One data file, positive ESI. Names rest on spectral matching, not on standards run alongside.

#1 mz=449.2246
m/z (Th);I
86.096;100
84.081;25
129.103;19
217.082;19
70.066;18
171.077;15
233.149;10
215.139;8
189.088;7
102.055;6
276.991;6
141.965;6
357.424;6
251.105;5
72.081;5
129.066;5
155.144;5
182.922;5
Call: Ion C18H33N4O9+, likely [M+H]+ of C18H32N4O9; structure open. Estimated probability 0.96. RT = 0.8 min.
Peak assignments: 70.066 C4H8N+; 72.081 C4H10N+; 84.081 C5H10N+; 86.096 C5H12N+; 102.055 C4H8NO2+; 129.066 C5H9N2O2+; 129.103 C6H13N2O+; 155.144 C10H19O+; 171.077 C7H11N2O3+; 189.088 C7H13N2O4+; 215.139 C10H19N2O3+; 217.082 C8H13N2O5+; 233.149 C10H21N2O4+

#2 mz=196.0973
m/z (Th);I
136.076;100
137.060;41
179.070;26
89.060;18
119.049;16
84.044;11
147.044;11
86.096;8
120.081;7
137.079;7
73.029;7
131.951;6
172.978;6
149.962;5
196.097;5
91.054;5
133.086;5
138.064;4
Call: C10H13NO3, [M+H]+: Tyrosine methyl ester or an isomer (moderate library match). COC(=O)C(N)Cc1ccc(O)cc1. RT = 0.7 min.
Peak assignments: 91.054 C7H7+; 119.049 C8H7O+ (loss of C2H7NO2); 136.076 C8H10NO+ (loss of C2H4O2); 137.060 C8H9O2+ (loss of C2H5NO); 147.044 C9H7O2+ (loss of CH7NO); 179.070 C10H11O3+ (loss of NH3); 196.097 C10H14NO3+ precursor

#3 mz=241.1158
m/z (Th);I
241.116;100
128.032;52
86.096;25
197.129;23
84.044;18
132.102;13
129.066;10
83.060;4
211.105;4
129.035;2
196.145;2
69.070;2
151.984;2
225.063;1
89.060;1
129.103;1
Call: Ion C9H18N2NaO4+, likely [M+Na]+ of C9H18N2O4; structure open. Estimated probability 0.95. RT = 0.6 min.
Peak assignments: 83.060 C4H7N2+; 84.044 C4H6NO+; 86.096 C5H12N+; 128.032 C3H7NNaO3+; 129.066 C5H9N2O2+; 132.102 C6H14NO2+; 211.105 C8H16N2NaO3+ (loss of CH2O); 241.116 C9H18N2NaO4+ precursor

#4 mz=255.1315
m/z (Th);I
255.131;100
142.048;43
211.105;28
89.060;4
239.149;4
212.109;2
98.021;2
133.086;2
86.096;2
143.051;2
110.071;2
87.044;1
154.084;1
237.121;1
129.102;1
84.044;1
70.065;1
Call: Ion C10H20N2NaO4+, likely [M+Na]+ of C10H20N2O4; structure open. Class: Carboxylic acids and derivatives. Estimated probability 0.96. RT = 0.6 min.
Structure candidates for C10H20N2O4 [M+Na]+, most likely first: 0.14 Thr-Ile, CCC(C)C(NC(=O)C(N)C(C)O)C(=O)O; 0.07 Threonylleucine, CC(C)CC(NC(=O)C(N)C(C)O)C(=O)O; 0.79 something else
Peak assignments: 86.096 C5H12N+; 89.060 C4H9O2+; 98.021 C2H5NNaO2+; 133.086 C6H13O3+; 142.048 C4H9NNaO3+; 211.105 C8H16N2NaO3+ (loss of C2H4O); 255.131 C10H20N2NaO4+ precursor

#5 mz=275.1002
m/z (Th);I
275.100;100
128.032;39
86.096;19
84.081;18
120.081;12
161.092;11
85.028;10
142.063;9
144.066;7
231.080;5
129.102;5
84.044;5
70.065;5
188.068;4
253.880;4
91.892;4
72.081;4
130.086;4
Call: Ion C12H16N2NaO4+, likely [M+Na]+ of C12H16N2O4; structure open. Estimated probability 0.94. RT = 0.9 min.
Structure candidates for C12H16N2O4 [M+Na]+, most likely first: 0.17 H-Phe-Ser-OH, NC(Cc1ccccc1)C(=O)NC(CO)C(=O)O; 0.05 Ser-phe, NC(CO)C(=O)NC(Cc1ccccc1)C(=O)O; 0.78 something else
Peak assignments: 70.065 C4H8N+; 72.081 C4H10N+; 84.044 C4H6NO+; 84.081 C5H10N+; 85.028 C4H5O2+; 86.096 C5H12N+; 120.081 C8H10N+; 128.032 C3H7NNaO3+; 129.102 C6H13N2O+; 130.086 C6H12NO2+; 142.063 C8H9NNa+; 144.066 C6H10NO3+; 161.092 C6H13N2O3+; 188.068 C9H11NNaO2+ (loss of C3H5NO2); 275.100 C12H16N2NaO4+ precursor

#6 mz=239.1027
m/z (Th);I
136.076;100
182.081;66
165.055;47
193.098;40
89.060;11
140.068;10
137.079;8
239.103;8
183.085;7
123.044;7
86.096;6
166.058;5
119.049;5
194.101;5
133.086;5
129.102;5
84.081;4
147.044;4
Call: Putatively Gly-Tyr (C11H14N2O4, [M+H]+): C(c1ccc(O)cc1)C(NC(=O)CN)C(=O)O. RT = 0.5 min.
Peak assignments: 84.081 C5H10N+; 86.096 C5H12N+; 119.049 C8H7O+; 123.044 C7H7O2+; 136.076 C8H10NO+ tyrosine immonium; 147.044 C9H7O2+ (loss of C2H8N2O2); 165.055 C9H9O3+ (loss of C2H6N2O); 182.081 C9H12NO3+ (loss of C2H3NO); 193.098 C10H13N2O2+ (loss of CH2O2); 239.103 C11H15N2O4+ precursor

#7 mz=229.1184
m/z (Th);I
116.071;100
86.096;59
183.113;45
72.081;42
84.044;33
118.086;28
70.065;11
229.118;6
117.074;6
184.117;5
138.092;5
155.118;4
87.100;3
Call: Pyroglutamylvaline, C10H16N2O4, [M+H]+, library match (level 2). SMILES CC(C)C(NC(=O)C1CCC(=O)N1)C(=O)O. RT = 1.0 min.
Peak assignments: 70.065 C4H8N+ pyrrolinium (proline/pyrrolidine immonium); 72.081 C4H10N+ valine immonium; 84.044 C4H6NO+; 86.096 C5H12N+; 116.071 C5H10NO2+; 118.086 C5H12NO2+; 138.092 C8H12NO+ (loss of C2H5NO3); 155.118 C8H15N2O+ (loss of C2H2O3); 183.113 C9H15N2O2+ (loss of CH2O2); 229.118 C10H17N2O4+ precursor

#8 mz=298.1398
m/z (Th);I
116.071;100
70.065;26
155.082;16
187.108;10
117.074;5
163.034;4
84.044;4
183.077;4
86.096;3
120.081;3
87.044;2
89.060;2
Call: Ion C13H20N3O5+, likely [M+H]+ of C13H19N3O5; structure open. Estimated probability 0.85. RT = 0.8 min.
Structure candidates for C13H19N3O5 [M+H]+, most likely first: 0.22 CC(NC(=O)C1CCC(=O)N1)C(=O)N1CCCC1C(=O)O (in silico); 0.78 something else
Peak assignments: 70.065 C4H8N+; 84.044 C4H6NO+; 116.071 C5H10NO2+; 155.082 C7H11N2O2+; 163.034 C4H7N2O5+; 187.108 C8H15N2O3+

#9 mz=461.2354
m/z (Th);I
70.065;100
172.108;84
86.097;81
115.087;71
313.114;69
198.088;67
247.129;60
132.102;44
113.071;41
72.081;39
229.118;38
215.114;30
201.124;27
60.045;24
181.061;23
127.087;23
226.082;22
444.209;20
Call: Ion C18H33N6O8+, likely [M+H]+ of C18H32N6O8; structure open. Estimated probability 0.96. RT = 1.0 min.
Peak assignments: 60.045 C2H6NO+; 70.065 C4H8N+; 72.081 C4H10N+; 86.097 C5H12N+; 113.071 C5H9N2O+; 115.087 C5H11N2O+; 127.087 C6H11N2O+; 132.102 C6H14NO2+; 172.108 C7H14N3O2+; 181.061 C8H9N2O3+; 198.088 C8H12N3O3+; 201.124 C9H17N2O3+; 215.114 C8H15N4O3+; 226.082 C9H12N3O4+; 229.118 C10H17N2O4+; 247.129 C10H19N2O5+; 313.114 C12H17N4O6+; 444.209 C18H30N5O8+ (loss of NH3)

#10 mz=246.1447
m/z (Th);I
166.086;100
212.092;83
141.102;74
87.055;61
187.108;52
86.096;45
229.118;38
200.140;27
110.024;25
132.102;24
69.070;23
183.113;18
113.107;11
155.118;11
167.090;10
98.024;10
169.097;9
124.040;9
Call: Ion C10H20N3O4+, likely [M+H]+ of C10H19N3O4; structure open. Estimated probability 0.99. RT = 0.6 min.
Structure candidates for C10H19N3O4 [M+H]+, most likely first: 0.18 Asparaginyl-Isoleucine, CCC(C)C(NC(=O)C(N)CC(N)=O)C(=O)O; 0.04 Asn-Leu, CC(C)CC(NC(=O)C(N)CC(N)=O)C(=O)O; 0.78 something else
Peak assignments: 69.070 C5H9+; 86.096 C5H12N+; 87.055 C3H7N2O+; 98.024 C4H4NO2+; 110.024 C5H4NO2+; 113.107 C6H13N2+; 124.040 C6H6NO2+; 132.102 C6H14NO2+; 141.102 C7H13N2O+; 155.118 C8H15N2O+ (loss of C2H5NO3); 166.086 C9H12NO2+ (loss of CH8N2O2); 169.097 C8H13N2O2+ (loss of C2H7NO2); 183.113 C9H15N2O2+ (loss of CH5NO2); 187.108 C8H15N2O3+ (loss of C2H5NO); 200.140 C9H18N3O2+ (loss of CH2O2); 229.118 C10H17N2O4+ (loss of NH3)

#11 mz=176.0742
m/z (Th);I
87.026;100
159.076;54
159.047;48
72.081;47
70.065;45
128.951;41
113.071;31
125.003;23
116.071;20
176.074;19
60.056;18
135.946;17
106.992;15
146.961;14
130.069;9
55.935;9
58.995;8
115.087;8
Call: Ion C7H14NO2S+, likely [M+H]+ of C7H13NO2S; structure open. Class: Carboxylic acids and derivatives. Estimated probability 0.94. RT = 0.7 min.
Structure candidates for C7H13NO2S [M+H]+, most likely first: 0.31 5,6-dimethylthiomorpholine-3-carboxylic acid, CC1NC(C(=O)O)CSC1C; 0.07 2-propan-2-yl-1,3-thiazolidine-4-carboxylic acid, CC(C)C1NC(C(=O)O)CS1; 0.06 2-propyl-1,3-thiazolidine-4-carboxylic acid, CCCC1NC(C(=O)O)CS1; 0.56 something else
Peak assignments: 58.995 C2H3S+; 70.065 C4H8N+; 72.081 C4H10N+; 87.026 C4H7S+ (loss of C3H7NO2); 116.071 C5H10NO2+ (loss of C2H4S); 130.069 C6H12NS+ (loss of CH2O2); 159.047 C7H11O2S+ (loss of NH3); 176.074 C7H14NO2S+ precursor

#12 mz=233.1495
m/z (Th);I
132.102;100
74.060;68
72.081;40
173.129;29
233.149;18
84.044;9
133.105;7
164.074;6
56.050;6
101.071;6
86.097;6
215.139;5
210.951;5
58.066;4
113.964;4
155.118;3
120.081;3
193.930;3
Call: Ion C10H21N2O4+, likely [M+H]+ of C10H20N2O4; structure open. Estimated probability 0.99. RT = 0.9 min.
Structure candidates for C10H20N2O4 [M+H]+, most likely first: 0.23 COC(=O)C(NC(=O)C(N)C(C)O)C(C)C (in silico); 0.77 something else
Peak assignments: 56.050 C3H6N+; 72.081 C4H10N+; 74.060 C3H8NO+; 84.044 C4H6NO+; 86.097 C5H12N+; 101.071 C4H9N2O+; 132.102 C6H14NO2+; 173.129 C8H17N2O2+ (loss of C2H4O2); 215.139 C10H19N2O3+ (loss of H2O); 233.149 C10H21N2O4+ precursor

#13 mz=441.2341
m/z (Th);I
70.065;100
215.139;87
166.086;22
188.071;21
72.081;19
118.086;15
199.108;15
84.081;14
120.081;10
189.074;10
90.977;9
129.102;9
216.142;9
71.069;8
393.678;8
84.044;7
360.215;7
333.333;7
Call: Ion C20H33N4O7+, likely [M+H]+ of C20H32N4O7; structure open. Estimated probability 0.93. RT = 1.0 min.
Structure candidates for C20H32N4O7 [M+H]+, most likely first: 0.17 CC(C)C(NC(=O)C1CCCN1C(=O)C(CCC(=O)O)NC(=O)C1CCCN1)C(=O)O (in silico); 0.05 CC(C)C(NC(=O)C1CCCN1C(=O)C1CCCN1C(=O)C(N)CCC(=O)O)C(=O)O (in silico); 0.78 something else
Peak assignments: 70.065 C4H8N+; 72.081 C4H10N+; 84.044 C4H6NO+; 84.081 C5H10N+; 118.086 C5H12NO2+; 120.081 C8H10N+; 129.102 C6H13N2O+; 166.086 C9H12NO2+; 188.071 C11H10NO2+; 199.108 C9H15N2O3+; 215.139 C10H19N2O3+

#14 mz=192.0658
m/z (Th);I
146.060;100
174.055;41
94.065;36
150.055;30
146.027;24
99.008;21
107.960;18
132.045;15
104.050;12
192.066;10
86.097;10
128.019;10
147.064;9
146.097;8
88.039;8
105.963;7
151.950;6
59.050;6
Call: The ion is C10H10NO3+. Estimated probability 1.00. RT = 0.6 min.
Peak assignments: 88.039 C3H6NO2+; 94.065 C6H8N+ (loss of C4H2O3); 99.008 C4H3O3+ (loss of C6H7N); 104.050 C7H6N+ (loss of C3H4O3); 132.045 C8H6NO+ (loss of C2H4O2); 146.060 C9H8NO+ (loss of CH2O2); 150.055 C8H8NO2+ (loss of C2H2O); 174.055 C10H8NO2+ (loss of H2O); 192.066 C10H10NO3+ precursor

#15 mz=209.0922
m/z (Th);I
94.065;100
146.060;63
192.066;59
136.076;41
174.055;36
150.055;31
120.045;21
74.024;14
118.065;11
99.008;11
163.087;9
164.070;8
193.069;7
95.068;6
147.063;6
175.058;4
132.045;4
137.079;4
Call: [M+H]+ of Kynurenine (C10H12N2O3); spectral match. Nc1ccccc1C(=O)CC(N)C(=O)O. RT = 0.5 min.
Peak assignments: 74.024 C2H4NO2+; 94.065 C6H8N+; 99.008 C4H3O3+; 118.065 C8H8N+ (loss of C2H5NO3); 120.045 C7H6NO+ (loss of C3H7NO2); 132.045 C8H6NO+ (loss of C2H7NO2); 136.076 C8H10NO+ (loss of C2H3NO2); 146.060 C9H8NO+ (loss of CH5NO2); 150.055 C8H8NO2+ (loss of C2H5NO); 163.087 C9H11N2O+ (loss of CH2O2); 164.070 C9H10NO2+ (loss of CH3NO); 174.055 C10H8NO2+ (loss of H2O + NH3); 192.066 C10H10NO3+ (loss of NH3)

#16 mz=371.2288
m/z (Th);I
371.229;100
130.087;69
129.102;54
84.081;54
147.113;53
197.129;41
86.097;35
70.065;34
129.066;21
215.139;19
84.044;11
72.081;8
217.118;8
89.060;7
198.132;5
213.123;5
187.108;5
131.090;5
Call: The ion is C17H31N4O5+. Estimated probability 1.00. RT = 0.7 min.
Structure candidates, most likely first: 0.21 Pyroglutamylisoleucyllysine, CCC(C)C(NC(=O)C1CCC(=O)N1)C(=O)NC(CCCCN)C(=O)O as [M+H]+; 0.07 PyroGlu-Leu-Lys, CC(C)CC(NC(=O)C1CCC(=O)N1)C(=O)NC(CCCCN)C(=O)O as [M+H]+; 0.04 glutamylisoleucyllysine, CCC(C)C(NC(=O)C(N)CCC(=O)O)C(=O)NC(CCCCN)C(=O)O as [M+H-H2O]+; 0.04 glutamylleucyllysine, CC(C)CC(NC(=O)C(N)CCC(=O)O)C(=O)NC(CCCCN)C(=O)O as [M+H-H2O]+; 0.64 something else
Peak assignments: 70.065 C4H8N+; 72.081 C4H10N+; 84.044 C4H6NO+; 84.081 C5H10N+; 86.097 C5H12N+; 129.066 C5H9N2O2+; 129.102 C6H13N2O+; 130.087 C6H12NO2+; 147.113 C6H15N2O2+; 187.108 C8H15N2O3+; 197.129 C10H17N2O2+; 213.123 C10H17N2O3+; 215.139 C10H19N2O3+; 217.118 C9H17N2O4+; 371.229 C17H31N4O5+ precursor

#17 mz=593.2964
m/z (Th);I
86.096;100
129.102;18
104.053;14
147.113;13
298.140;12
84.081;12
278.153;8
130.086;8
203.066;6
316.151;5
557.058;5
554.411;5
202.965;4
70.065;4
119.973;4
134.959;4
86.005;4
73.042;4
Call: Ion C24H45N6O9S+, likely [M+H]+ of C24H44N6O9S; structure open. Estimated probability 0.95. RT = 1.0 min.
Structure candidates for C24H44N6O9S [M+H]+, most likely first: 0.11 CCC(C)C(NC(=O)C(CO)NC(=O)C(N)CC(=O)O)C(=O)NC(CCSC)C(=O)NC(CCCCN)C(=O)O (in silico); 0.89 something else
Peak assignments: 70.065 C4H8N+; 84.081 C5H10N+; 86.096 C5H12N+; 104.053 C4H10NS+; 129.102 C6H13N2O+; 130.086 C6H12NO2+; 147.113 C6H15N2O2+; 203.066 C7H11N2O5+; 298.140 C13H20N3O5+; 316.151 C13H22N3O6+

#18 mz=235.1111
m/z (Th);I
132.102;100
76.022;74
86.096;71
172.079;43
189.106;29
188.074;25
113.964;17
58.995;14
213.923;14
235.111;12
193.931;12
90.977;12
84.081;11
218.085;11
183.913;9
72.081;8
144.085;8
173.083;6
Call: Ion C9H19N2O3S+, likely [M+H]+ of C9H18N2O3S; structure open. Class: Carboxylic acids and derivatives. Estimated probability 0.95. RT = 0.8 min.
Structure candidates for C9H18N2O3S [M+H]+, most likely first: 0.50 Cys-Leu, CC(C)CC(NC(=O)C(N)CS)C(=O)O; 0.03 Cysteinyl-Isoleucine, CCC(C)C(NC(=O)C(N)CS)C(=O)O; 0.47 something else
Peak assignments: 58.995 C2H3S+; 72.081 C4H10N+; 76.022 C2H6NS+; 84.081 C5H10N+; 86.096 C5H12N+; 113.964 C3NO2S+; 132.102 C6H14NO2+; 144.085 C7H14NS+ (loss of C2H5NO3); 172.079 C8H14NOS+ (loss of CH5NO2); 188.074 C8H14NO2S+ (loss of CH5NO); 189.106 C8H17N2OS+ (loss of CH2O2); 218.085 C9H16NO3S+ (loss of NH3); 235.111 C9H19N2O3S+ precursor

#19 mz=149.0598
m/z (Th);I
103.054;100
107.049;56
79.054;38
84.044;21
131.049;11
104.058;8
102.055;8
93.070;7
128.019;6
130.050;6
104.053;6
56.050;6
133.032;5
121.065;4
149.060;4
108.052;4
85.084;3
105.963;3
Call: Ion C9H9O2+, likely [M+H]+ of C9H8O2; structure open. Estimated probability 0.99. RT = 0.5 min.
Peak assignments: 79.054 C6H7+ (loss of C3H2O2); 93.070 C7H9+ (loss of C2O2); 103.054 C8H7+ (loss of CH2O2); 107.049 C7H7O+ (loss of C2H2O); 121.065 C8H9O+ (loss of CO); 131.049 C9H7O+ (loss of H2O); 149.060 C9H9O2+ precursor

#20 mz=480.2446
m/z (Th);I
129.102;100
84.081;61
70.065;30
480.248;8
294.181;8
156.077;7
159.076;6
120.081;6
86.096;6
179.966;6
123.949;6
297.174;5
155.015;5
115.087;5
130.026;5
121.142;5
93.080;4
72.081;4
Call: Ion C22H34N5O7+, likely [M+H]+ of C22H33N5O7; structure open. Estimated probability 0.92. RT = 0.8 min.
Structure candidates for C22H33N5O7 [M+H]+, most likely first: 0.18 NCCCCC(NC(=O)CNC(=O)C(N)Cc1ccccc1)C(=O)NC(CCC(=O)O)C(=O)O (in silico); 0.82 something else
Peak assignments: 70.065 C4H8N+; 72.081 C4H10N+; 84.081 C5H10N+; 86.096 C5H12N+; 115.087 C5H11N2O+; 120.081 C8H10N+; 129.102 C6H13N2O+; 156.077 C6H10N3O2+; 159.076 C6H11N2O3+; 294.181 C15H24N3O3+; 480.248 C22H34N5O7+ precursor

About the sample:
Organism or sample type: Homo sapiens
Acquired on: Q Exactive
Preparation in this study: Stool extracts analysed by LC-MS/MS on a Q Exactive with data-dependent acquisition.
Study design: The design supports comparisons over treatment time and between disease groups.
Clinical group: Crohn's disease
Time: week 6
Material: feces
Project: Untargeted Metabolomics Samples UCSD
